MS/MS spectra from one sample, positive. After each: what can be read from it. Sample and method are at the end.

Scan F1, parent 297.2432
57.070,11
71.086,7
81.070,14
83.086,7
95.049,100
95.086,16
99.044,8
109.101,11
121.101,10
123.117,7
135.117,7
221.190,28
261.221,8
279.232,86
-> Ion formula C18H33O3+; adduct and structure open. Estimated probability 0.98. It comes off at 560 s.

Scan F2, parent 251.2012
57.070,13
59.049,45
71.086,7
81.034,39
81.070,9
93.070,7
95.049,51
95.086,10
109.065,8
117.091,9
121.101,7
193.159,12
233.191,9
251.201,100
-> Ion formula C16H27O2+; adduct and structure open. Estimated probability 0.99. It comes off at 547 s.

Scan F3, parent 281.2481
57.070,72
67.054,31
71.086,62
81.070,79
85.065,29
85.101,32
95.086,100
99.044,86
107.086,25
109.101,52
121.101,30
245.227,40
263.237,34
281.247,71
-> Ion formula C18H33O2+; adduct and structure open. Estimated probability 1.00. It comes off at 551 s.

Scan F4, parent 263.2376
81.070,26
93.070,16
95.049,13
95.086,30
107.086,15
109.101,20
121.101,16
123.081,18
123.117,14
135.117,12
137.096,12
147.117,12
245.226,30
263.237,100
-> Ion formula C18H31O+; adduct and structure open. Estimated probability 1.00. It comes off at 550 s.

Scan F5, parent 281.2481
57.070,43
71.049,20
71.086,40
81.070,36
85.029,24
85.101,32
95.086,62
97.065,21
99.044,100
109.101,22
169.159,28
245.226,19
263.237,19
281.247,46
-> Ion formula C18H33O2+; adduct and structure open. Estimated probability 1.00. It comes off at 569 s.
Chance of each structure for C18H32O2 [M+H]+: octadec-9-ene-2,5-dione, CCCCCCCCC=CCCCC(=O)CCC(C)=O (6%) | other (94%)

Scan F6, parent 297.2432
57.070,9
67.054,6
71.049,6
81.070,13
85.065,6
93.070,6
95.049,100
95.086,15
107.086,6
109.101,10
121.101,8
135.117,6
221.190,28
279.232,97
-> Ion formula C18H33O3+; adduct and structure open. Estimated probability 0.98. It comes off at 548 s.

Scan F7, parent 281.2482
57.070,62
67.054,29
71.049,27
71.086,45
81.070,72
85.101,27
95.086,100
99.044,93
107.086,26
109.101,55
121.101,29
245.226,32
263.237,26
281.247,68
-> Ion formula C18H33O2+; adduct and structure open. Estimated probability 1.00. It comes off at 544 s.
Chance of each structure for C18H32O2 [M+H]+: octadec-9-ene-2,5-dione, CCCCCCCCC=CCCCC(=O)CCC(C)=O (6%) | other (94%)

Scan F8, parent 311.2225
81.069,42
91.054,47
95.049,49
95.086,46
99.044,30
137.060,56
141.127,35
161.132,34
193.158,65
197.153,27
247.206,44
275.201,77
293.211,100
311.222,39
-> Ion formula C18H31O4+; adduct and structure open. Estimated probability 0.99. It comes off at 553 s.

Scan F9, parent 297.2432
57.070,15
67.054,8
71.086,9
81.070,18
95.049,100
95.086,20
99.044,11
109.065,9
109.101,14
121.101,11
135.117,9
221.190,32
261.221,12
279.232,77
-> Ion formula C18H33O3+; adduct and structure open. Estimated probability 0.98. It comes off at 567 s.

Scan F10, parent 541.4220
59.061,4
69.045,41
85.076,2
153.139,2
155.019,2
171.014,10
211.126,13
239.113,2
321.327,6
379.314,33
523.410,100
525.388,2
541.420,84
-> No annotation. It comes off at 561 s.

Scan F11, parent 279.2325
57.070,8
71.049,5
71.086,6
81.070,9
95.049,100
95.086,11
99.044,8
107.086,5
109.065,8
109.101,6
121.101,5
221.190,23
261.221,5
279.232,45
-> Ion formula C18H31O2+; adduct and structure open. Estimated probability 0.99. It comes off at 545 s.

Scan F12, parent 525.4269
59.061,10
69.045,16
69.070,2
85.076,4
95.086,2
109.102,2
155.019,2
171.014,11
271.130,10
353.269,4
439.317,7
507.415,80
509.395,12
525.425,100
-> Formula C30H56N2O5 ([M+H]+), rings plus double bonds: 4. No structure assigned. It comes off at 562 s.

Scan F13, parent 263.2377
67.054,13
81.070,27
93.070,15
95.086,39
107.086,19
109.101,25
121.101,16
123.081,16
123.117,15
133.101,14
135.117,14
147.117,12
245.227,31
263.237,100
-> Ion formula C18H31O+; adduct and structure open. Class: Fatty Acyls. Estimated probability 1.00. Possibly an in-source product of F7. It comes off at 543 s.

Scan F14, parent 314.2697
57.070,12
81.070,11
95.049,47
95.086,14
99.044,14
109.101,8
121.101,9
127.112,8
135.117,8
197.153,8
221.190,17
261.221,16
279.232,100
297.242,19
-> Likely formula C18H32O3 ([M+NH4]+, ion C18H36NO3+). Estimated probability 0.98. It comes off at 565 s.
Chance of each structure for C18H32O3 [M+NH4]+: CCCCCCCCCCC(=O)CCC(=O)CCC(C)=O (in silico) (4%) | octadecane-3,6,9-trione, CCCCCCCCCC(=O)CCC(=O)CCC(=O)CC (3%) | 15,15-dimethylhexadecane-2,5,13-trione, CC(=O)CCC(=O)CCCCCCCC(=O)CC(C)(C)C (3%) | other (90%)

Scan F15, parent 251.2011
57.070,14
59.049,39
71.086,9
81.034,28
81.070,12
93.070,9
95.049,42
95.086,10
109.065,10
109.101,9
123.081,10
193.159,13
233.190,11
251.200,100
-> Ion formula C16H27O2+; adduct and structure open. Estimated probability 0.99. It comes off at 539 s.

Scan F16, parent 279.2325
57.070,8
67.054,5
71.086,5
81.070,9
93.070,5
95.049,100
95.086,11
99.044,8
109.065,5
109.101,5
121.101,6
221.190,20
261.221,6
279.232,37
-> Ion formula C18H31O2+; adduct and structure open. Estimated probability 0.99. It comes off at 557 s.

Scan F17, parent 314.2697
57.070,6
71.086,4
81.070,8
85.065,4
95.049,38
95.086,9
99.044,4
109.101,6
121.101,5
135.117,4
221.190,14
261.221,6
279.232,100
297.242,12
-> Ion formula C18H36NO3+; adduct and structure open. Estimated probability 1.00. It comes off at 546 s.

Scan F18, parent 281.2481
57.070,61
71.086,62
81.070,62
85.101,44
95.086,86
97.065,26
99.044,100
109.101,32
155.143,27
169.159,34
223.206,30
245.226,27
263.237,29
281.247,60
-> Ion formula C18H33O2+; adduct and structure open. Estimated probability 1.00. It comes off at 563 s.
Chance of each structure for C18H32O2 [M+H]+: octadec-9-ene-2,5-dione, CCCCCCCCC=CCCCC(=O)CCC(C)=O (6%) | other (94%)

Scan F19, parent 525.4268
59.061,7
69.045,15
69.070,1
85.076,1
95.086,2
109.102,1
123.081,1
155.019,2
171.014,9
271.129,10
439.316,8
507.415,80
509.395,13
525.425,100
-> Formula C30H56N2O5 ([M+H]+), rings plus double bonds: 4. No structure assigned. It comes off at 574 s.

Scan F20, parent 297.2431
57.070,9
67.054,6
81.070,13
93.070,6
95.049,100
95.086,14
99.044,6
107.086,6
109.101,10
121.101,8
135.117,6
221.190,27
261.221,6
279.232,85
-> Ion formula C18H33O3+; adduct and structure open. Estimated probability 0.98. It comes off at 554 s.

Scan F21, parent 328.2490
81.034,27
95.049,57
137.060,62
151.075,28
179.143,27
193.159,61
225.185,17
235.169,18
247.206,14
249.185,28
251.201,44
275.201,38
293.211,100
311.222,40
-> Ion formula C18H34NO4+; adduct and structure open. Estimated probability 0.98. It comes off at 539 s.

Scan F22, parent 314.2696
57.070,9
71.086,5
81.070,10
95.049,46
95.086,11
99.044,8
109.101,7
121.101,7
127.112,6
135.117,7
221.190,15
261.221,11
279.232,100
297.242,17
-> Likely formula C18H32O3 ([M+NH4]+, ion C18H36NO3+). Estimated probability 0.98. It comes off at 558 s.
Chance of each structure for C18H32O3 [M+NH4]+: CCCCCCCCCCC(=O)CCC(=O)CCC(C)=O (in silico) (4%) | octadecane-3,6,9-trione, CCCCCCCCCC(=O)CCC(=O)CCC(=O)CC (3%) | 15,15-dimethylhexadecane-2,5,13-trione, CC(=O)CCC(=O)CCCCCCCC(=O)CC(C)(C)C (3%) | other (90%)

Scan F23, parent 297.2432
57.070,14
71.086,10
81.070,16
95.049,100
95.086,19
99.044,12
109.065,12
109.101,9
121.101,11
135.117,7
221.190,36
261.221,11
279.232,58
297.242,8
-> Ion formula C18H33O3+; adduct and structure open. Estimated probability 0.98. It comes off at 573 s.

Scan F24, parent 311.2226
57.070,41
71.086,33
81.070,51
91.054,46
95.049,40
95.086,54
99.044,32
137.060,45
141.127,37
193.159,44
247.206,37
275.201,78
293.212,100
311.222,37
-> Ion formula C18H31O4+; adduct and structure open. Estimated probability 0.99. It comes off at 560 s.

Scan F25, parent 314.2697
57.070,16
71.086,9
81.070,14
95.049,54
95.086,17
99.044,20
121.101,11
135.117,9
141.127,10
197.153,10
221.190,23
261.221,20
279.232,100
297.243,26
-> Ion formula C18H36NO3+; adduct and structure open. Estimated probability 1.00. It comes off at 571 s.

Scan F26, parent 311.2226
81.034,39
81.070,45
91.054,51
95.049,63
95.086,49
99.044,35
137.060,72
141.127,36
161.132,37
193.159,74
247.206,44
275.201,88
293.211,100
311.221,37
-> Ion formula C18H31O4+; adduct and structure open. Estimated probability 1.00. It comes off at 548 s.

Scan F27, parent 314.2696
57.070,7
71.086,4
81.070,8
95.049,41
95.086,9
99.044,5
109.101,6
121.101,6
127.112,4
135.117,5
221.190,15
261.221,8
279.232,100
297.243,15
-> Ion formula C18H36NO3+; adduct and structure open. Estimated probability 1.00. It comes off at 552 s.

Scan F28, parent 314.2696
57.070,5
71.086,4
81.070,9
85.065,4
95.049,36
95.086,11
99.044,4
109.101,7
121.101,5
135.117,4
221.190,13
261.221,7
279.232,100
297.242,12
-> Ion formula C18H36NO3+; adduct and structure open. Estimated probability 1.00. It comes off at 540 s.

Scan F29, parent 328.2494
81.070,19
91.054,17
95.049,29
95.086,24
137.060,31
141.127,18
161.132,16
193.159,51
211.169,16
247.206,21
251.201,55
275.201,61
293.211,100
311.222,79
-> Likely formula C18H30O4 ([M+NH4]+, ion C18H34NO4+). Estimated probability 0.96. It comes off at 560 s.

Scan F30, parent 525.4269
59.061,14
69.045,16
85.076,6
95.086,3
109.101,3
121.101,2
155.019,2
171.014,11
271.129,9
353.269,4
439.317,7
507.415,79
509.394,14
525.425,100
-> Best formula C30H56N2O5 as [M+H]+; not identified further. It comes off at 556 s.

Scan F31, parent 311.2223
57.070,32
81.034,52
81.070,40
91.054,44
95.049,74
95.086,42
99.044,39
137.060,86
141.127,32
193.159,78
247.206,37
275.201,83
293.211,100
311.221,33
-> Ion formula C18H31O4+; adduct and structure open. Estimated probability 0.99. It comes off at 542 s.

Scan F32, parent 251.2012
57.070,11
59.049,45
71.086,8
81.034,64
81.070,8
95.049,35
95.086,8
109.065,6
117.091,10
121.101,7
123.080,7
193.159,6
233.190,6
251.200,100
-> Ion formula C16H27O2+; adduct and structure open. Estimated probability 0.99. It comes off at 556 s.

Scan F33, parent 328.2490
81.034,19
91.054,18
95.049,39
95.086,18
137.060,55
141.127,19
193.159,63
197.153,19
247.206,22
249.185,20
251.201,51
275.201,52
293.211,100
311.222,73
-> Likely formula C18H30O4 ([M+NH4]+, ion C18H34NO4+). Estimated probability 0.96. It comes off at 551 s.

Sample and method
Instrument: Q Exactive
Run type: pooled QC
Method: positive mode, Q Exactive, MS2 DDA
Study: DOM LCMS Interlab Ring Trial - Lab 2
Repository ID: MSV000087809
